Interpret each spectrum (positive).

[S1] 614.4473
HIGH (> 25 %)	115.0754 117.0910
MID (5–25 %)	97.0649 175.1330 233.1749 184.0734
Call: Likely formula C30H60O11 ([M+NH4]+, ion C30H64NO11+). Class: Organooxygen compounds. Confidence 0.96. Eluted at 9.2 min.
Possible structures for C30H60O11 [M+NH4]+ (probability): CC(O)COC(C)COC(C)COC(C)COC(C)COC(C)COC(C)COC(C)COC(C)COCC1CO1 (in silico) (0.14); CC(CO)OCC(C)OCC(C)OCC(C)OCC(C)OCC(C)OCC(C)OCC(C)OCC(C)OCC1CO1 (in silico) (0.03); something else (0.83)
Peaks: m/z 97.0649 C6H9O+; m/z 115.0754 C6H11O2+; m/z 117.0910 C6H13O2+; m/z 175.1330 C9H19O3+; m/z 233.1749 C12H25O4+

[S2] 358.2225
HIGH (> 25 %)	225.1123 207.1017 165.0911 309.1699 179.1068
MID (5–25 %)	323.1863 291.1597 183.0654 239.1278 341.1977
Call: Likely formula C18H28O6 ([M+NH4]+, ion C18H32NO6+). Confidence 0.99. Eluted at 9.3 min.
Peaks: m/z 165.0911 C10H13O2+; m/z 179.1068 C11H15O2+; m/z 183.0654 C9H11O4+; m/z 225.1123 C12H17O4+; m/z 239.1278 C13H19O4+; m/z 291.1597 C17H23O4+; m/z 309.1699 C17H25O5+; m/z 323.1863 C18H27O5+

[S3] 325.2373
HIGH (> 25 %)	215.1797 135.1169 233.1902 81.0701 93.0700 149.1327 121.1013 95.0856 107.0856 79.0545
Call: The ion is C19H33O4+. Confidence 1.00. Eluted at 9.4 min.
Peaks: m/z 79.0545 C6H7+; m/z 81.0701 C6H9+; m/z 93.0700 C7H9+; m/z 95.0856 C7H11+; m/z 107.0856 C8H11+; m/z 121.1013 C9H13+; m/z 135.1169 C10H15+; m/z 149.1327 C11H17+; m/z 215.1797 C16H23+; m/z 233.1902 C16H25O+

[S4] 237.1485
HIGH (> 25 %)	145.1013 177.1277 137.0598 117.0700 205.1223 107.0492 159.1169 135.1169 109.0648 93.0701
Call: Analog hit: Methyl jasmonate | CCC=CCC1C(=O)CCC1CC(=O)OC | [M+H]+ | delta +12.0000 | +C. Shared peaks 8, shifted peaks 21. So [M+H]+ of C14H20O3. The link is tentative. Eluted at 9.6 min.
Peaks: m/z 93.0701 C7H9+; m/z 107.0492 C7H7O+; m/z 109.0648 C7H9O+; m/z 117.0700 C9H9+; m/z 135.1169 C10H15+; m/z 137.0598 C8H9O2+; m/z 145.1013 C11H13+; m/z 159.1169 C12H15+; m/z 177.1277 C12H17O+; m/z 205.1223 C13H17O2+

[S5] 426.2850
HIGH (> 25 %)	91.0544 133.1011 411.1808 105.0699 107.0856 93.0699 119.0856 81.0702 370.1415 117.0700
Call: The ion is C23H40NO6+. Confidence 0.98. Eluted at 9.7 min.
Peaks: m/z 81.0702 C6H9+; m/z 91.0544 C7H7+; m/z 93.0699 C7H9+; m/z 105.0699 C8H9+; m/z 107.0856 C8H11+; m/z 117.0700 C9H9+; m/z 119.0856 C9H11+; m/z 133.1011 C10H13+

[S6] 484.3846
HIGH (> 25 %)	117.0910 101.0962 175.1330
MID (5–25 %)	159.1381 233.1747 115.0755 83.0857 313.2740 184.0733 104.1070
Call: Likely formula C24H50O8 ([M+NH4]+, ion C24H54NO8+). Confidence 0.96. Eluted at 9.7 min.
Possible structures for C24H50O8 [M+NH4]+ (probability): CCCOC(C)COC(C)COC(C)COC(C)COC(C)COC(C)COC(C)CO (0.20); CC(O)COC(C)COC(C)COC(C)COC(C)COC(C)COC(C)COC(C)C (in silico) (0.14); something else (0.66)
Peaks: m/z 83.0857 C6H11+; m/z 101.0962 C6H13O+; m/z 115.0755 C6H11O2+; m/z 117.0910 C6H13O2+; m/z 159.1381 C9H19O2+; m/z 175.1330 C9H19O3+; m/z 233.1747 C12H25O4+

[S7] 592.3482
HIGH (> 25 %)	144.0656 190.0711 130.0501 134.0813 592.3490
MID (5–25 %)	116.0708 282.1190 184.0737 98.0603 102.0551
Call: Formula only (level 4): ion C32H50NO9+; adduct uncertain. Eluted at 9.7 min.
Peaks: m/z 98.0603 C5H8NO+; m/z 102.0551 C4H8NO2+; m/z 116.0708 C5H10NO2+; m/z 130.0501 C5H8NO3+; m/z 134.0813 C5H12NO3+; m/z 144.0656 C6H10NO3+; m/z 190.0711 C7H12NO5+; m/z 282.1190 C10H20NO8+; m/z 592.3490 precursor

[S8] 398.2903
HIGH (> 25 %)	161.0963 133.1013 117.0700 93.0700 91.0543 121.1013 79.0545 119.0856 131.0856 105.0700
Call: Likely formula C22H36O5 ([M+NH4]+, ion C22H40NO5+). Confidence 0.77. Eluted at 9.8 min.
Peaks: m/z 79.0545 C6H7+; m/z 91.0543 C7H7+; m/z 93.0700 C7H9+; m/z 105.0700 C8H9+; m/z 117.0700 C9H9+; m/z 119.0856 C9H11+; m/z 121.1013 C9H13+; m/z 131.0856 C10H11+; m/z 133.1013 C10H13+; m/z 161.0963 C11H13O+

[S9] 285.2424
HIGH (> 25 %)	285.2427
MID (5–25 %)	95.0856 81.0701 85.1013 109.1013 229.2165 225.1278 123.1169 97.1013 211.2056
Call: The ion is C17H33O3+. Confidence 1.00. Eluted at 9.8 min.
Peaks: m/z 81.0701 C6H9+; m/z 85.1013 C6H13+; m/z 95.0856 C7H11+; m/z 97.1013 C7H13+; m/z 109.1013 C8H13+; m/z 123.1169 C9H15+; m/z 211.2056 C14H27O+; m/z 229.2165 C14H29O2+; m/z 285.2427 precursor

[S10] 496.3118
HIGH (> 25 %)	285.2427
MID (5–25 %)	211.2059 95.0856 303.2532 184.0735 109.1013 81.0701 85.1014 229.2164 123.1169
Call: Likely formula C23H42O10 ([M+NH4]+, ion C23H46NO10+). Class: Fatty Acyls. Confidence 0.99. Eluted at 9.9 min.
Peaks: m/z 81.0701 C6H9+; m/z 85.1014 C6H13+; m/z 95.0856 C7H11+; m/z 109.1013 C8H13+; m/z 123.1169 C9H15+; m/z 211.2059 C14H27O+; m/z 229.2164 C14H29O2+; m/z 285.2427 C17H33O3+; m/z 303.2532 C17H35O4+

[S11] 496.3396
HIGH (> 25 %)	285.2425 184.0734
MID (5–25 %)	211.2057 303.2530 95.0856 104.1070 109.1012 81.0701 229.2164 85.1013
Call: The ion is C24H51NO7P+. Class: Glycerophospholipids. Confidence 0.99. Eluted at 10.0 min.
Peaks: m/z 81.0701 C6H9+; m/z 85.1013 C6H13+; m/z 95.0856 C7H11+; m/z 104.1070 C5H14NO+; m/z 109.1012 C8H13+; m/z 184.0734 C5H15NO4P+; m/z 211.2057 C14H27O+; m/z 229.2164 C14H29O2+; m/z 285.2425 C17H33O3+; m/z 303.2530 C17H35O4+

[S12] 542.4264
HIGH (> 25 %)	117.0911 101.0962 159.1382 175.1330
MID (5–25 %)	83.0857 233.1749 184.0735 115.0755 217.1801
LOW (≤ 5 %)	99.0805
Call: Likely formula C27H56O9 ([M+NH4]+, ion C27H60NO9+). Confidence 0.96. Eluted at 10.1 min.
Possible structures for C27H56O9 [M+NH4]+ (probability): CCCOC(C)COC(C)COC(C)COC(C)COC(C)COC(C)COC(C)COC(C)CO (0.17); CC(O)COC(C)COC(C)COC(C)COC(C)COC(C)COC(C)COC(C)COC(C)C (in silico) (0.10); something else (0.73)
Peaks: m/z 83.0857 C6H11+; m/z 99.0805 C6H11O+; m/z 101.0962 C6H13O+; m/z 115.0755 C6H11O2+; m/z 117.0911 C6H13O2+; m/z 159.1382 C9H19O2+; m/z 175.1330 C9H19O3+; m/z 184.0735 C9H12O4+•; m/z 217.1801 C12H25O3+; m/z 233.1749 C12H25O4+

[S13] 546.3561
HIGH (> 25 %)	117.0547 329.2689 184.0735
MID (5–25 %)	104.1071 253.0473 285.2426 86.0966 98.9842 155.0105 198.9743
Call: [M+H]+ of LPC 20:3, C28H52NO7P (rule-based lipid annotation). Double-bond position and branching are not determined. Eluted at 10.1 min.
Peaks: m/z 86.0966 C5H12N+; m/z 98.9842 H4O4P+; m/z 104.1071 C5H14NO+; m/z 117.0547 C5H9O3+; m/z 155.0105 C3H8O5P+; m/z 184.0735 C5H15NO4P+; m/z 253.0473 C8H14O7P+; m/z 285.2426 C17H33O3+; m/z 329.2689 C19H37O4+

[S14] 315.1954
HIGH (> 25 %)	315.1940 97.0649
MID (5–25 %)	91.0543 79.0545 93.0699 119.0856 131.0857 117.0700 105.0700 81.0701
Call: The ion is C20H27O3+. Confidence 1.00. Eluted at 10.1 min.
Peaks: m/z 79.0545 C6H7+; m/z 81.0701 C6H9+; m/z 91.0543 C7H7+; m/z 93.0699 C7H9+; m/z 97.0649 C6H9O+; m/z 105.0700 C8H9+; m/z 117.0700 C9H9+; m/z 119.0856 C9H11+; m/z 131.0857 C10H11+; m/z 315.1940 precursor

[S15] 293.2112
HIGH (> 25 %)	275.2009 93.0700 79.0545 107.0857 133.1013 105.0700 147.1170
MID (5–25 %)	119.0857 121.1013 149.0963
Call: The ion is C18H29O3+. Confidence 1.00. Eluted at 10.1 min.
Peaks: m/z 79.0545 C6H7+; m/z 93.0700 C7H9+; m/z 105.0700 C8H9+; m/z 107.0857 C8H11+; m/z 119.0857 C9H11+; m/z 121.1013 C9H13+; m/z 133.1013 C10H13+; m/z 147.1170 C11H15+; m/z 149.0963 C10H13O+; m/z 275.2009 C18H27O2+

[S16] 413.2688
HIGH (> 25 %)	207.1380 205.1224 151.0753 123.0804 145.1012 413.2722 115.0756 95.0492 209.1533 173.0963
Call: The ion is C26H37O4+. Confidence 0.98. Eluted at 10.2 min.
Peaks: m/z 95.0492 C6H7O+; m/z 115.0756 C6H11O2+; m/z 123.0804 C8H11O+; m/z 145.1012 C11H13+; m/z 151.0753 C9H11O2+; m/z 173.0963 C12H13O+; m/z 205.1224 C13H17O2+; m/z 207.1380 C13H19O2+; m/z 209.1533 C13H21O2+; m/z 413.2722 precursor

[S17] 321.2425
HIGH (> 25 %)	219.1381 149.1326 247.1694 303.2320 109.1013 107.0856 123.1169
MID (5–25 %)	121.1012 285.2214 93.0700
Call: The ion is C20H33O3+. Confidence 1.00. Eluted at 10.2 min.
Peaks: m/z 93.0700 C7H9+; m/z 107.0856 C8H11+; m/z 109.1013 C8H13+; m/z 121.1012 C9H13+; m/z 123.1169 C9H15+; m/z 149.1326 C11H17+; m/z 219.1381 C14H19O2+; m/z 247.1694 C16H23O2+; m/z 285.2214 C20H29O+; m/z 303.2320 C20H31O2+

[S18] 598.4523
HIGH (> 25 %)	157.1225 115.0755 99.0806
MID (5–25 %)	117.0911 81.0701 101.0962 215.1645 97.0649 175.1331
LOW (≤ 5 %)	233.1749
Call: Likely formula C30H60O10 ([M+NH4]+, ion C30H64NO10+). Confidence 0.91. Eluted at 10.2 min.
Possible structures for C30H60O10 [M+NH4]+ (probability): C=CCOCC(C)OCC(C)OCC(C)OCC(C)OCC(C)OCC(C)OCC(C)OCC(C)OCC(C)O (in silico) (0.16); C=CCOC(C)COC(C)COC(C)COC(C)COC(C)COC(C)COC(C)COC(C)COC(C)CO (in silico) (0.04); 1,5,9,13,17,21,25,29,33,37-decaoxacyclotetracontane, C1COCCCOCCCOCCCOCCCOCCCOCCCOCCCOCCCOCCCOC1 (0.03); something else (0.77)
Peaks: m/z 81.0701 C6H9+; m/z 97.0649 C6H9O+; m/z 99.0806 C6H11O+; m/z 101.0962 C6H13O+; m/z 115.0755 C6H11O2+; m/z 117.0911 C6H13O2+; m/z 157.1225 C9H17O2+; m/z 175.1331 C9H19O3+; m/z 215.1645 C12H23O3+

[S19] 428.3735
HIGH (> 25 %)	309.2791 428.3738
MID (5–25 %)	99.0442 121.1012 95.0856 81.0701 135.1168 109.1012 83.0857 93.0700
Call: The ion is C25H50NO4+. Confidence 0.91. Eluted at 10.2 min.
Peaks: m/z 81.0701 C6H9+; m/z 83.0857 C6H11+; m/z 93.0700 C7H9+; m/z 95.0856 C7H11+; m/z 99.0442 C5H7O2+; m/z 109.1012 C8H13+; m/z 121.1012 C9H13+; m/z 135.1168 C10H15+; m/z 309.2791 C20H37O2+; m/z 428.3738 precursor

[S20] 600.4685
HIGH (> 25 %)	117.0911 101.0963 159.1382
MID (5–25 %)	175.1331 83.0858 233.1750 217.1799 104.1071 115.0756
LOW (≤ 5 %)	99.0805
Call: Likely formula C30H62O10 ([M+NH4]+, ion C30H66NO10+). Class: Organooxygen compounds. Confidence 0.95. Eluted at 10.3 min.
Possible structures for C30H62O10 [M+NH4]+ (probability): CC(O)COC(C)COC(C)COC(C)COC(C)COC(C)COC(C)COC(C)COC(C)COC(C)C (in silico) (0.12); something else (0.88)
Peaks: m/z 83.0858 C6H11+; m/z 99.0805 C6H11O+; m/z 101.0963 C6H13O+; m/z 115.0756 C6H11O2+; m/z 117.0911 C6H13O2+; m/z 159.1382 C9H19O2+; m/z 175.1331 C9H19O3+; m/z 217.1799 C12H25O3+; m/z 233.1750 C12H25O4+

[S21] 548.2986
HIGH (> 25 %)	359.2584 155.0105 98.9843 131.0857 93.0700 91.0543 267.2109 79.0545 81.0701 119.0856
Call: The ion is C26H47NO9P+. Class: Glycerophospholipids. Confidence 0.98. Eluted at 10.3 min.
Peaks: m/z 79.0545 C6H7+; m/z 81.0701 C6H9+; m/z 91.0543 C7H7+; m/z 93.0700 C7H9+; m/z 98.9843 H4O4P+; m/z 119.0856 C9H11+; m/z 131.0857 C10H11+; m/z 155.0105 C3H8O5P+; m/z 267.2109 C20H27+; m/z 359.2584 C23H35O3+

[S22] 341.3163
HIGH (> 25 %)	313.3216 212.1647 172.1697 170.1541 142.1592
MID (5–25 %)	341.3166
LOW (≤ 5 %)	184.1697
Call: Likely formula C20H40N2O2 ([M+H]+, ion C20H41N2O2+). Confidence 0.99. Eluted at 10.5 min.
Peaks: m/z 142.1592 C9H20N+; m/z 170.1541 C10H20NO+; m/z 172.1697 C10H22NO+; m/z 212.1647 C12H22NO2+; m/z 313.3216 C19H41N2O+; m/z 341.3166 precursor

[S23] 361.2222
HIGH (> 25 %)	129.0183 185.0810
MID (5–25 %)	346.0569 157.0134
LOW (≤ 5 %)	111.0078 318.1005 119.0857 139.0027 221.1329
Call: Tributyl citrate, CCCCOC(=O)CC(O)(CC(=O)OCCCC)C(=O)OCCCC or a close isomer (C18H32O7, [M+H]+). Class: Carboxylic acids and derivatives. Confidence 0.96. Eluted at 10.5 min.
Possible structures for C18H32O7 [M+H]+ (probability): Tributyl citrate, CCCCOC(=O)CC(O)(CC(=O)OCCCC)C(=O)OCCCC (0.28); tris(2-methylpropyl) 2-hydroxypropane-1,2,3-tricarboxylate, CC(C)COC(=O)CC(O)(CC(=O)OCC(C)C)C(=O)OCC(C)C (0.04); something else (0.68)
Peaks: m/z 111.0078 C5H3O3+; m/z 119.0857 C9H11+; m/z 129.0183 C5H5O4+; m/z 157.0134 C6H5O5+; m/z 185.0810 C9H13O4+

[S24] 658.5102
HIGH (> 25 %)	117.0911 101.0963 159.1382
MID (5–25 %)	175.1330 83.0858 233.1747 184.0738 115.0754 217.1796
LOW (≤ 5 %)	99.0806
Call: Likely formula C33H68O11 ([M+NH4]+, ion C33H72NO11+). Confidence 0.90. Eluted at 10.5 min.
Possible structures for C33H68O11 [M+NH4]+ (probability): CCCOC(C)COC(C)COC(C)COC(C)COC(C)COC(C)COC(C)COC(C)COC(C)COC(C)CO (0.16); CC(O)COC(C)COC(C)COC(C)COC(C)COC(C)COC(C)COC(C)COC(C)COC(C)COC(C)C (in silico) (0.12); something else (0.72)
Peaks: m/z 83.0858 C6H11+; m/z 101.0963 C6H13O+; m/z 115.0754 C6H11O2+; m/z 117.0911 C6H13O2+; m/z 159.1382 C9H19O2+; m/z 175.1330 C9H19O3+; m/z 217.1796 C12H25O3+; m/z 233.1747 C12H25O4+

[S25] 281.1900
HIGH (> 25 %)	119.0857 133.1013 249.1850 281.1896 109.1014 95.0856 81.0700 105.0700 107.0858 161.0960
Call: The ion is C20H25O+. Confidence 1.00. Eluted at 10.6 min.
Peaks: m/z 81.0700 C6H9+; m/z 95.0856 C7H11+; m/z 105.0700 C8H9+; m/z 107.0858 C8H11+; m/z 109.1014 C8H13+; m/z 119.0857 C9H11+; m/z 133.1013 C10H13+; m/z 161.0960 C11H13O+; m/z 281.1896 precursor

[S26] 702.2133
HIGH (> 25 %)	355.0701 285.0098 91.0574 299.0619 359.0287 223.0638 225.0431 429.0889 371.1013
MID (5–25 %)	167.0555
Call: Not annotated. Eluted at 11.8 min.

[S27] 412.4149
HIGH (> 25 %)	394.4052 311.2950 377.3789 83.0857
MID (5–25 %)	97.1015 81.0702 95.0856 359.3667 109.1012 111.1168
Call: Likely formula C26H53NO2 ([M+H]+, ion C26H54NO2+). Confidence 0.89. Eluted at 12.3 min.
Peaks: m/z 81.0702 C6H9+; m/z 83.0857 C6H11+; m/z 95.0856 C7H11+; m/z 97.1015 C7H13+; m/z 109.1012 C8H13+; m/z 111.1168 C8H15+; m/z 311.2950 C20H39O2+; m/z 359.3667 C26H47+; m/z 377.3789 C26H49O+; m/z 394.4052 C26H52NO+

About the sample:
Source given for the study: Ocean Environmental Samples
MS platform: Q Exactive
This injection: method: Q Exactive
Project: 220420 EcoHABMBARI0421 EnvMetabOrbi
